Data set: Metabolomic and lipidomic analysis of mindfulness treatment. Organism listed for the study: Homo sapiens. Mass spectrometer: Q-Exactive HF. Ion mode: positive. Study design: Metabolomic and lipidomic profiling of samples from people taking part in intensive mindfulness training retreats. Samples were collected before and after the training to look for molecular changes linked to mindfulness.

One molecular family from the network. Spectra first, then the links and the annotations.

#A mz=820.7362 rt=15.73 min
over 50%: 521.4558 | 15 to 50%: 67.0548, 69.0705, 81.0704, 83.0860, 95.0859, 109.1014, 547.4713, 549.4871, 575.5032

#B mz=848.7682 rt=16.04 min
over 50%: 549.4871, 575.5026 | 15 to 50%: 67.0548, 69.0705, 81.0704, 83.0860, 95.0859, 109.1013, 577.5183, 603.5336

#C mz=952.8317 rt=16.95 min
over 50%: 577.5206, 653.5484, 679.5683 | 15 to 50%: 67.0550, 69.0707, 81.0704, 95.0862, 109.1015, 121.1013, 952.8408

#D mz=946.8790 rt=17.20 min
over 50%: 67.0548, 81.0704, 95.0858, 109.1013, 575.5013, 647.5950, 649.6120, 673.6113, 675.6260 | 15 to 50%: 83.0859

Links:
B vs A: delta m/z 28.0320, +C2H4
C vs B: delta m/z 104.0635, +C8H8
D vs A: delta m/z 126.1428, +C9H18

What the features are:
B: Assigned ions: 575.5026 C37H67O4+, 549.4871 C35H65O4+, 95.0859 C7H11+. triacylglycerol; TG 50:2; C53H98O6; [M+NH4]+.
A: Lipid: TG 48:2 (C51H94O6, [M+NH4]+).
C: [M+NH4]+ of TG 58:6, C61H106O6 (rule-based lipid annotation). Sum composition; the individual chains are not resolved.
D: Assigned ions: 673.6113 C44H81O4+, 81.0704 C6H9+. triacylglycerol; TG 57:2; C60H112O6; [M+NH4]+. Only the total of carbons and double bonds is known.
